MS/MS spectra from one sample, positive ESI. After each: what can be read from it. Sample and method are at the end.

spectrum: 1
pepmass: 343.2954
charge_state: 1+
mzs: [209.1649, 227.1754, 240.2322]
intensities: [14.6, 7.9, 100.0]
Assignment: Composition C19H39N2O3+; not identified further. Confidence 0.96. Eluted at 72.8 min.
Peaks: 227.1754 C12H23N2O2+; 240.2322 C15H30NO+

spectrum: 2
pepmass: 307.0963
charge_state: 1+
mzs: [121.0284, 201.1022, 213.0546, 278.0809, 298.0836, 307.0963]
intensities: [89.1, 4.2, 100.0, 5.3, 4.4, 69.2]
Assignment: Likely formula C19H14O4 ([M+H]+, ion C19H15O4+). Confidence 0.97. Eluted at 73.1 min.
Peaks: 121.0284 C7H5O2+; 213.0546 C13H9O3+ (loss of C6H6O); 307.0963 C19H15O4+ (precursor)

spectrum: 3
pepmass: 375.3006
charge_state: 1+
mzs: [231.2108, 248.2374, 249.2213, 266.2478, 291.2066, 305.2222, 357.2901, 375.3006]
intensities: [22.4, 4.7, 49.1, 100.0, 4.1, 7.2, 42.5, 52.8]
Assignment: Composition C23H39N2O2+; not identified further. Confidence 0.99. Eluted at 73.5 min.
Peaks: 231.2108 C17H27+; 248.2374 C17H30N+; 249.2213 C17H29O+; 266.2478 C17H32NO+; 291.2066 C17H27N2O2+ (loss of C6H12); 305.2222 C18H29N2O2+ (loss of C5H10); 357.2901 C23H37N2O+ (loss of H2O); 375.3006 C23H39N2O2+ (precursor)

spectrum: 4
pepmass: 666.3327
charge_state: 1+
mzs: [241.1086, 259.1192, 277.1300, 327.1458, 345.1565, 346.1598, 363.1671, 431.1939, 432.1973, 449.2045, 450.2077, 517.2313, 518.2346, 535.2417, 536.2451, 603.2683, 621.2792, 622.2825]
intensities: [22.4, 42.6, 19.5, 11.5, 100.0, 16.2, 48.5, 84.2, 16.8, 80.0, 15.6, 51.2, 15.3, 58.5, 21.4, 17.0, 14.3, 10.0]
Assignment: Composition C30H52NO15+; not identified further. Confidence 0.91. Eluted at 74.1 min.
Peaks: 241.1086 C12H17O5+; 259.1192 C12H19O6+; 277.1300 C12H21O7+; 431.1939 C20H31O10+; 449.2045 C20H33O11+; 603.2683 C28H43O14+ (loss of C2H9NO); 621.2792 C28H45O15+ (loss of C2H7N); 622.2825 C28H46O15+•

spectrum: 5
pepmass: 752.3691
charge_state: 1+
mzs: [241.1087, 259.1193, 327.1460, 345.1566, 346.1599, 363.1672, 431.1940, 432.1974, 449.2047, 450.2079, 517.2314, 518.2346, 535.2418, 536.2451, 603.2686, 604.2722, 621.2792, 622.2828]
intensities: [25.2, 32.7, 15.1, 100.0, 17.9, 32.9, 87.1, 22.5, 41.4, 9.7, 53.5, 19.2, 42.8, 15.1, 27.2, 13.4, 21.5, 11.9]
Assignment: Composition C34H58NO17+; not identified further. Class: Carboxylic acids and derivatives. Confidence 0.93. Eluted at 76.1 min.
Peaks: 241.1087 C12H17O5+; 259.1193 C12H19O6+; 431.1940 C20H31O10+; 449.2047 C20H33O11+; 517.2314 C24H37O12+; 535.2418 C24H39O13+

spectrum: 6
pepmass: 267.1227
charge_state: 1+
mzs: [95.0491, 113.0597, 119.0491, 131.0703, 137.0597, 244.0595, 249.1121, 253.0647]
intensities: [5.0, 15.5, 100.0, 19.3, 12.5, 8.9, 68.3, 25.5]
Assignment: Composition C14H19O5+; not identified further. Confidence 0.98. Eluted at 77.7 min.
Peaks: 95.0491 C6H7O+; 113.0597 C6H9O2+; 119.0491 C8H7O+; 131.0703 C6H11O3+; 137.0597 C8H9O2+; 249.1121 C14H17O4+ (loss of H2O)

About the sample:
Source given for the study: environmental samples
Instrument: LTQ Orbitrap Velos Pro
Preparation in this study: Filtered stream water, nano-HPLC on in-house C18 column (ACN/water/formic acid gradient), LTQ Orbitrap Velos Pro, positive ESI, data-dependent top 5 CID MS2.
Microcosm type: biotic
Material: stream water
Health: hydraulic fracturing impacted
Treatment: DBNPA biocide
Setting: Alex Branch stream
Time: day 0
Project: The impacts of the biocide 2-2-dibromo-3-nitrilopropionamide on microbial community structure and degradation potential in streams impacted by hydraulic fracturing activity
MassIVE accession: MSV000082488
